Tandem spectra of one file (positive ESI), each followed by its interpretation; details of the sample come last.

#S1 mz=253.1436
very strong, > 50 % | 217.1224 [C14H17O2+ (loss of 2 H2O)] 121.0650 [C8H9O+]
strong, 15–50 % | 253.1434 [C14H21O4+ precursor] 235.1328 [C14H19O3+ (loss of H2O)] 199.1118 [C14H15O+ (loss of 3 H2O)] 189.1274 [C13H17O+ (loss of CH2O2 + H2O)] 175.1119 [C12H15O+ (loss of C2H6O3)] 147.1168 [C11H15+] 139.0754 [C8H11O2+] 109.0652 [C7H9O+] 105.0703 [C8H9+] 93.0705 [C7H9+] 81.0706 [C6H9+] 79.0549 [C6H7+]
The ion is C14H21O4+. Confidence 1.00. Energy setting: 27.5.

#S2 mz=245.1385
very strong, > 50 % | 191.1064 [C12H15O2+ (loss of 3 H2O)] 169.0862 [C9H13O3+ (loss of C3H8O2)] 163.1117 [C11H15O+ (loss of CH6O4)] 121.1016 [C9H13+] 107.0860 [C8H11+] 93.0704 [C7H9+]
strong, 15–50 % | 227.1281 [C12H19O4+ (loss of H2O)] 209.1173 [C12H17O3+ (loss of 2 H2O)] 181.1230 [C11H17O2+ (loss of CH2O2 + H2O)] 167.1069 [C10H15O2+ (loss of C2H6O3)] 145.1013 [C11H13+] 105.0703 [C8H9+] 81.0706 [C6H9+] 67.0550 [C5H7+]
Likely formula C12H20O5 ([M+H]+, ion C12H21O5+). Confidence 0.92. Energy setting: 27.5.

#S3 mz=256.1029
very strong, > 50 % | 189.0394 [C7H9O6+ (loss of CH9NO2)] 98.9758
strong, 15–50 % | 203.0551 [C8H11O6+ (loss of 2 H2O + NH3)] 161.0444 [C6H9O5+ (loss of C2H9NO3)] 157.0132 [C6H5O5+ (loss of C2H13NO3)] 143.0339 [C6H7O4+] 129.0183 [C5H5O4+] 116.9862 115.0393 [C5H7O3+] 101.0238 [C4H5O3+] 87.0448 [C4H7O2+] 57.0344 [C3H5O+] 56.9657
medium, 4–15 % | 171.0286 [C7H7O5+ (loss of CH11NO3)]
Likely formula C8H14O8 ([M+NH4]+, ion C8H18NO8+). Confidence 0.94. Energy setting: 27.5.

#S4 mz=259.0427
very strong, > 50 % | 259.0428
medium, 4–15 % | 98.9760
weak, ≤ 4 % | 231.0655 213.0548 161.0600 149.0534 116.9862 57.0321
No annotation. Energy setting: 27.5.

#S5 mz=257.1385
very strong, > 50 % | 153.0911 [C9H13O2+] 137.0961 [C9H13O+] 111.0808 [C7H11O+] 97.0290 [C5H5O2+]
strong, 15–50 % | 239.1280 [C13H19O4+ (loss of H2O)] 211.0964 [C11H15O4+ (loss of C2H6O)] 125.0964 [C8H13O+] 107.0860 [C8H11+] 69.0343 [C4H5O+] 61.0293 [C2H5O2+]
medium, 4–15 % | 181.0860 [C10H13O3+ (loss of C3H8O2)] 109.1016 [C8H13+] 93.0705 [C7H9+] 59.0500 [C3H7O+]
Likely formula C13H20O5 ([M+H]+, ion C13H21O5+). Confidence 0.94. Energy setting: 27.5.

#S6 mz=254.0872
very strong, > 50 % | 219.0499 [C8H11O7+ (loss of H2O + NH3)] 159.0289 [C6H7O5+ (loss of C2H9NO3)]
strong, 15–50 % | 103.0395 [C4H7O3+]
medium, 4–15 % | 187.0235 [C7H7O6+ (loss of CH9NO2)] 131.0340 [C5H7O4+] 98.9845 75.0448 [C3H7O2+] 71.0135 [C3H3O2+] 61.0291 [C2H5O2+]
weak, ≤ 4 % | 89.0239 87.0447
Likely formula C8H12O8 ([M+NH4]+, ion C8H16NO8+). Confidence 0.99. Energy setting: 27.5.
Structure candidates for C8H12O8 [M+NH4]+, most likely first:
  0.13 COC(=O)C(O)C(O)(C(=O)OC)C(=O)OC (in silico)
  0.09 COC(=O)C(O)C(O)(CC(=O)O)C(=O)OC
  0.78 not listed

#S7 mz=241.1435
very strong, > 50 % | 137.0962 [C9H13O+] 109.1016 [C8H13+]
strong, 15–50 % | 241.1433 [C13H21O4+ precursor] 67.0551 [C5H7+]
medium, 4–15 % | 183.1017 [C10H15O3+ (loss of C3H6O)] 127.0392 [C6H7O3+] 100.1125 99.0446 [C5H7O2+] 81.0705 [C6H9+] 59.0500 [C3H7O+]
weak, ≤ 4 % | 223.1330 95.0860 83.0497
Likely formula C13H20O4 ([M+H]+, ion C13H21O4+). Confidence 0.72. Energy setting: 27.5.

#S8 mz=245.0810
very strong, > 50 % | 91.0548 [C7H7+]
medium, 4–15 % | 227.0705 [C14H11O3+ (loss of H2O)] 167.0340 [C8H7O4+ (loss of C6H6)]
weak, ≤ 4 % | 65.0394
Likely formula C14H12O4 ([M+H]+, ion C14H13O4+). Class: Benzene and substituted derivatives. Confidence 0.99. Energy setting: 27.5.
Structure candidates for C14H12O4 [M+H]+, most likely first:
  0.10 2-hydroxy-4-phenylmethoxybenzoic acid, O=C(O)c1ccc(OCc2ccccc2)cc1O
  0.90 not listed

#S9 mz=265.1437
very strong, > 50 % | 265.1443 [C15H21O4+ precursor] 247.1322 [C15H19O3+ (loss of H2O)] 203.1067 [C13H15O2+ (loss of C2H6O2)] 175.0756 [C11H11O2+ (loss of C4H10O2)] 135.0807 [C9H11O+] 119.0859 [C9H11+] 105.0704 [C8H9+] 91.0549 [C7H7+]
strong, 15–50 % | 187.1118 [C13H15O+ (loss of C2H6O3)] 161.0963 [C11H13O+] 131.0857 [C10H11+] 121.0651 [C8H9O+] 95.0497 [C6H7O+] 93.0705 [C7H9+]
The ion is C15H21O4+. Confidence 1.00. Energy setting: 27.5.

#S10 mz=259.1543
very strong, > 50 % | 227.1277 [C12H19O4+ (loss of CH4O)] 169.0860 [C9H13O3+ (loss of C4H10O2)] 163.1118 [C11H15O+ (loss of C2H8O4)] 107.0860 [C8H11+]
strong, 15–50 % | 209.1171 [C12H17O3+ (loss of CH6O2)] 191.1067 [C12H15O2+ (loss of CH8O3)] 181.1223 [C11H17O2+ (loss of C2H6O3)] 167.1067 [C10H15O2+ (loss of C3H8O3)] 145.1012 [C11H13+] 121.1015 [C9H13+] 105.0702 [C8H9+] 97.0652 [C6H9O+] 93.0704 [C7H9+] 81.0706 [C6H9+]
Likely formula C13H22O5 ([M+H]+, ion C13H23O5+). Confidence 0.93. Energy setting: 27.5.

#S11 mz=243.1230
very strong, > 50 % | 133.1014 [C10H13+] 119.0859 [C9H11+] 105.0704 [C8H9+]
strong, 15–50 % | 197.1173 [C11H17O3+ (loss of CH2O2)] 179.1067 [C11H15O2+ (loss of CH2O2 + H2O)] 165.0914 [C10H13O2+ (loss of C2H6O3)] 161.0962 [C11H13O+ (loss of CH6O4)] 151.0756 [C9H11O2+ (loss of C3H8O3)] 137.0964 [C9H13O+] 109.1017 [C8H13+] 91.0547 [C7H7+] 67.0550 [C5H7+] 55.0552 [C4H7+]
medium, 4–15 % | 81.0707 [C6H9+]
Likely formula C12H18O5 ([M+H]+, ion C12H19O5+). Confidence 0.91. Energy setting: 27.5.

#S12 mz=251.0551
very strong, > 50 % | 233.0444 [C12H9O5+ (loss of H2O)] 205.0496 [C11H9O4+ (loss of CH2O2)]
strong, 15–50 % | 251.0549 [C12H11O6+ precursor] 219.0287 [C11H7O5+ (loss of CH4O)] 191.0338 [C10H7O4+ (loss of C2H4O2)] 190.0260 [C10H6O4+•] 177.0546 [C10H9O3+ (loss of C2H2O3)] 175.0391 [C10H7O3+ (loss of C2H4O3)] 162.0312 [C9H6O3+•] 98.9846
medium, 4–15 % | 149.0598 [C9H9O2+] 147.0441 [C9H7O2+] 119.0494 [C8H7O+] 91.0548 [C7H7+]
Likely formula C12H10O6 ([M+H]+, ion C12H11O6+). Confidence 0.93. Energy setting: 27.5.

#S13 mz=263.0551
very strong, > 50 % | 263.0550 [C13H11O6+ precursor] 245.0445 [C13H9O5+ (loss of H2O)] 195.0288 [C9H7O5+ (loss of C4H4O)]
strong, 15–50 % | 235.0601 [C12H11O5+ (loss of CO)] 230.0210 217.0496 [C12H9O4+ (loss of CH2O2)] 202.0261 [C11H6O4+•] 180.0054 175.0390 [C10H7O3+ (loss of C3H4O3)] 147.0441 [C9H7O2+] 119.0494 [C8H7O+]
medium, 4–15 % | 207.0651 [C11H11O4+ (loss of C2O2)] 192.0418 [C10H8O4+•] 174.0312 [C10H6O3+•]
The ion is C13H11O6+. Confidence 0.99. Energy setting: 27.5.

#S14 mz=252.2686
very strong, > 50 % | 252.2685 [C17H34N+ precursor]
medium, 4–15 % | 109.1015 [C8H13+] 98.9847 95.0860 [C7H11+] 81.0705 [C6H9+] 69.0706 [C5H9+] 67.0550 [C5H7+] 58.0660 [C3H8N+] 55.0551 [C4H7+]
weak, ≤ 4 % | 196.0604 123.1173 [C9H15+] 97.1017 [C7H13+] 83.0862 [C6H11+] 57.0707 [C4H9+]
The ion is C17H34N+. Confidence 1.00. Energy setting: 27.5.
Structure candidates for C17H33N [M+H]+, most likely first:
  0.10 N-ethylpentadeca-4,14-dien-1-amine, C=CCCCCCCCCC=CCCCNCC
  0.07 2-methyl-6-[(E)-undec-2-enyl]piperidine, CCCCCCCCC=CCC1CCCC(C)N1
  0.03 C=CCCCCCCCCC=CCCCN(C)C (in silico)
  0.80 not listed

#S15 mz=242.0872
very strong, > 50 % | 189.0394 [C7H9O6+ (loss of 2 H2O + NH3)]
strong, 15–50 % | 161.0445 [C6H9O5+ (loss of CH7NO3)] 157.0132 [C6H5O5+ (loss of CH11NO3)] 143.0341 [C6H7O4+ (loss of CH9NO4)] 129.0184 [C5H5O4+] 115.0393 [C5H7O3+] 101.0238 [C4H5O3+]
medium, 4–15 % | 207.0499 [C7H11O7+ (loss of H2O + NH3)] 89.0239 [C3H5O3+] 87.0447 [C4H7O2+] 73.0292 [C3H5O2+] 71.0135 [C3H3O2+] 57.0344 [C3H5O+] 55.0187 [C3H3O+]
Likely formula C7H12O8 ([M+NH4]+, ion C7H16NO8+). Confidence 0.99. Energy setting: 27.5.
Structure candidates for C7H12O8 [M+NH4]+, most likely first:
  0.07 2,3,5-trihydroxy-4-methoxyhexanedioic acid, COC(C(O)C(=O)O)C(O)C(O)C(=O)O
  0.04 3,4,5,6-tetrahydroxy-4-methoxyoxane-2-carboxylic acid, COC1(O)C(O)C(O)OC(C(=O)O)C1O
  0.04 3,4,5,6-tetrahydroxy-3-methoxyoxane-2-carboxylic acid, COC1(O)C(C(=O)O)OC(O)C(O)C1O
  0.03 2,3,4-trihydroxy-5-methoxyhexanedioic acid, COC(C(=O)O)C(O)C(O)C(O)C(=O)O (in silico)
  0.82 not listed

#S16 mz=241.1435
very strong, > 50 % | 137.0962 [C9H13O+] 109.1016 [C8H13+]
strong, 15–50 % | 241.1434 [C13H21O4+ precursor] 205.1225 [C13H17O2+ (loss of 2 H2O)] 179.1065 [C11H15O2+ (loss of C2H6O2)] 161.0962 [C11H13O+ (loss of C2H8O3)] 153.0908 [C9H13O2+ (loss of C4H8O2)] 139.1116 [C9H15O+] 125.0965 [C8H13O+] 123.0808 [C8H11O+] 121.1015 [C9H13+] 111.0809 [C7H11O+] 83.0498 [C5H7O+] 67.0550 [C5H7+]
Likely formula C13H20O4 ([M+H]+, ion C13H21O4+). Confidence 0.84. Energy setting: 27.5.

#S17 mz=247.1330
very strong, > 50 % | 83.0498 [C5H7O+] 55.0551 [C4H7+]
strong, 15–50 % | 147.0805 [C10H11O+]
medium, 4–15 % | 119.0858 [C9H11+] 104.9928
The ion is C15H19O3+. Confidence 1.00. Energy setting: 27.5.
Structure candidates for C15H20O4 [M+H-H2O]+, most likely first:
  0.10 CC=C(C)C(=O)OCC(C)(O)c1ccc(C)cc1O
  0.90 not listed

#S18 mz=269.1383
very strong, > 50 % | 215.1069 [C14H15O2+ (loss of 3 H2O)] 173.0962 [C12H13O+ (loss of C2H8O4)] 163.1118 [C11H15O+] 145.1012 [C11H13+] 105.0703 [C8H9+]
strong, 15–50 % | 233.1173 [C14H17O3+ (loss of 2 H2O)] 187.1119 [C13H15O+ (loss of CH6O4)] 159.1166 [C12H15+] 125.0598 [C7H9O2+] 107.0860 [C8H11+] 93.0705 [C7H9+] 91.0548 [C7H7+] 81.0704 [C6H9+] 79.0548 [C6H7+]
Likely formula C14H20O5 ([M+H]+, ion C14H21O5+). Confidence 0.71. Energy setting: 27.5.

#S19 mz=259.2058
very strong, > 50 % | 259.2061 [C18H27O+ precursor] 175.1483 [C13H19+ (loss of C5H8O)] 119.0859 [C9H11+]
strong, 15–50 % | 241.1952 [C18H25+ (loss of H2O)] 201.1635 [C15H21+ (loss of C3H6O)] 161.1324 [C12H17+ (loss of C6H10O)] 159.1168 [C12H15+] 145.1009 [C11H13+] 133.1012 [C10H13+] 123.1169 [C9H15+] 105.0703 [C8H9+] 85.0653 [C5H9O+] 71.0498 [C4H7O+] 69.0705 [C5H9+]
The ion is C18H27O+. Class: Prenol lipids. Confidence 1.00. Energy setting: 27.5.

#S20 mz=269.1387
very strong, > 50 % | 215.1069 [C14H15O2+ (loss of 3 H2O)] 187.1121 [C13H15O+ (loss of CH6O4)] 173.0965 [C12H13O+ (loss of C2H8O4)] 163.1121 [C11H15O+] 145.1013 [C11H13+] 105.0705 [C8H9+] 93.0705 [C7H9+]
strong, 15–50 % | 205.1226 [C13H17O2+ (loss of CH2O2 + H2O)] 159.1171 [C12H15+] 107.0861 [C8H11+] 97.0655 [C6H9O+] 95.0862 [C7H11+] 81.0707 [C6H9+] 79.0550 [C6H7+]
Likely formula C14H20O5 ([M+H]+, ion C14H21O5+). Confidence 0.70. Energy setting: 27.5.

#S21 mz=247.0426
very strong, > 50 % | 247.0426 [C7H12NaO8+ precursor]
strong, 15–50 % | 229.0320 [C7H10NaO7+ (loss of H2O)]
weak, ≤ 4 % | 187.0213 119.0189
Likely formula C7H12O8 ([M+Na]+, ion C7H12NaO8+). Confidence 0.98. Energy setting: 27.5.
Structure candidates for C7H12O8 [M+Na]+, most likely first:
  0.08 2,3,4,5,6-pentahydroxy-7-oxoheptanoic acid, O=CC(O)C(O)C(O)C(O)C(O)C(=O)O
  0.05 2,3-dihydroxy-3-(3,4,5-trihydroxyoxolan-2-yl)propanoic acid, O=C(O)C(O)C(O)C1OC(O)C(O)C1O
  0.87 not listed

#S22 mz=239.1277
very strong, > 50 % | 197.1171 [C11H17O3+ (loss of C2H2O)] 179.1067 [C11H15O2+ (loss of C2H4O2)] 177.0548 [C10H9O3+ (loss of C3H10O)] 151.1120 [C10H15O+ (loss of C3H4O3)] 137.0961 [C9H13O+] 123.1170 [C9H15+] 123.0807 [C8H11O+] 109.1015 [C8H13+] 107.0859 [C8H11+] 99.0445 [C5H7O2+] 95.0861 [C7H11+] 95.0496 [C6H7O+] 81.0706 [C6H9+]
strong, 15–50 % | 93.0703 [C7H9+]
Likely formula C13H18O4 ([M+H]+, ion C13H19O4+). Confidence 0.84. Energy setting: 27.5.

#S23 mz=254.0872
very strong, > 50 % | 219.0499 [C8H11O7+ (loss of H2O + NH3)] 159.0290 [C6H7O5+ (loss of C2H9NO3)]
strong, 15–50 % | 191.0550 [C7H11O6+ (loss of CH5NO2)] 157.0499 [C7H9O4+ (loss of CH7NO4)] 145.0497 [C6H9O4+] 131.0341 [C5H7O4+] 110.0717 103.0394 [C4H7O3+] 71.0136 [C3H3O2+]
medium, 4–15 % | 208.1446 163.1232 98.9845 85.0291 [C4H5O2+] 75.0448 [C3H7O2+]
Likely formula C8H12O8 ([M+NH4]+, ion C8H16NO8+). Confidence 0.96. Energy setting: 27.5.
Structure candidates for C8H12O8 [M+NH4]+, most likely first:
  0.11 COC(=O)C(O)C(O)(CC(=O)O)C(=O)OC
  0.04 COC(=O)C1OC(O)C(O)OC1C(=O)OC (in silico)
  0.85 not listed

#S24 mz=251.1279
very strong, > 50 % | 215.1066 [C14H15O2+ (loss of 2 H2O)] 187.1118 [C13H15O+ (loss of CH2O2 + H2O)] 145.1012 [C11H13+] 121.0651 [C8H9O+] 109.0652 [C7H9O+] 105.0703 [C8H9+] 98.9846 93.0705 [C7H9+]
strong, 15–50 % | 197.0962 [C14H13O+ (loss of 3 H2O)] 159.1169 [C12H15+ (loss of C2H4O4)] 139.0754 [C8H11O2+] 95.0497 [C6H7O+] 81.0706 [C6H9+] 79.0550 [C6H7+]
The ion is C14H19O4+. Confidence 1.00. Energy setting: 27.5.

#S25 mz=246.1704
very strong, > 50 % | 87.0811 [C5H11O+]
strong, 15–50 % | 246.1702 [C12H24NO4+ precursor] 160.0971 [C7H14NO3+ (loss of C5H10O)] 102.0555 [C4H8NO2+] 57.0708 [C4H9+]
medium, 4–15 % | 214.1440 [C11H20NO3+ (loss of CH4O)] 156.1022 [C8H14NO2+ (loss of C4H10O2)] 142.0865 [C7H12NO2+] 74.0245 [C2H4NO2+] 55.0552 [C4H7+]
weak, ≤ 4 % | 116.0711
The ion is C12H24NO4+. Class: Carboxylic acids and derivatives. Confidence 0.99. Energy setting: 27.5.

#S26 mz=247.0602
very strong, > 50 % | 247.0600 [C13H11O5+ precursor] 159.0441 [C10H7O2+ (loss of C3H4O3)]
strong, 15–50 % | 219.0651 215.0338 [C12H7O4+ (loss of CH4O)] 204.0417 [C11H8O4+•] 187.0389 [C11H7O3+ (loss of C2H4O2)] 176.0468 [C10H8O3+•] 131.0492 [C9H7O+]
medium, 4–15 % | 232.0366 [C12H8O5+•] 205.0495 [C11H9O4+ (loss of C2H2O)] 191.0703 153.0183 121.0287 [C7H5O2+] 103.0547 [C8H7+]
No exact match. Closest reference: Feruperic acid, COc1cc(C=CC=CC(=O)O)ccc1O ([M+H-H2O]+ 203.0703), shifted by +43.9898 (+CO2). That gives C13H11O5+. Treat the relationship as a lead only. Energy setting: 27.5.

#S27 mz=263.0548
very strong, > 50 % | 153.0182 [C7H5O4+]
medium, 4–15 % | 143.0340 [C6H7O4+] 79.0185 [C5H3O+]
The ion is C13H11O6+. Class: Benzene and substituted derivatives. Confidence 1.00. Energy setting: 27.5.

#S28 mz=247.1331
very strong, > 50 % | 83.0498 [C5H7O+] 55.0551 [C4H7+]
strong, 15–50 % | 147.0805 [C10H11O+]
medium, 4–15 % | 119.0857 [C9H11+] 104.9928
weak, ≤ 4 % | 132.0574 91.0549
The ion is C15H19O3+. Confidence 1.00. Energy setting: 27.5.
Structure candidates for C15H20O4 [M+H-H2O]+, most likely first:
  0.10 CC=C(C)C(=O)OCC(C)(O)c1ccc(C)cc1O
  0.90 not listed

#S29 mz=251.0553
very strong, > 50 % | 233.0446 [C12H9O5+ (loss of H2O)] 205.0498 [C11H9O4+ (loss of CH2O2)]
strong, 15–50 % | 251.0553 [C12H11O6+ precursor] 219.0290 [C11H7O5+ (loss of CH4O)] 191.0340 [C10H7O4+ (loss of C2H4O2)] 190.0262 [C10H6O4+•] 177.0549 [C10H9O3+ (loss of C2H2O3)] 175.0393 [C10H7O3+ (loss of C2H4O3)] 162.0313 [C9H6O3+•] 147.0442 [C9H7O2+]
medium, 4–15 % | 149.0600 [C9H9O2+] 119.0495 [C8H7O+] 98.9848 91.0549 [C7H7+]
Likely formula C12H10O6 ([M+H]+, ion C12H11O6+). Confidence 0.94. Energy setting: 27.5.

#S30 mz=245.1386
very strong, > 50 % | 169.0861 [C9H13O3+ (loss of C3H8O2)]
strong, 15–50 % | 227.1277 [C12H19O4+ (loss of H2O)] 181.1222 [C11H17O2+ (loss of CH2O2 + H2O)] 167.1068 [C10H15O2+ (loss of C2H6O3)] 163.1119 [C11H15O+ (loss of CH6O4)] 107.0859 [C8H11+] 105.0705 [C8H9+] 95.0861 [C7H11+] 93.0704 [C7H9+] 81.0706 [C6H9+] 55.0187 [C3H3O+]
medium, 4–15 % | 191.1066 [C12H15O2+ (loss of 3 H2O)] 121.1016 [C9H13+] 69.0707 [C5H9+]
Likely formula C12H20O5 ([M+H]+, ion C12H21O5+). Confidence 0.93. Energy setting: 27.5.

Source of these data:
Study organism: Bergenia purpurascens
Acquired on: Q Exactive
Study: Reference metabolome of Bergenia purpurascens, several tissues, redundant spectra removed
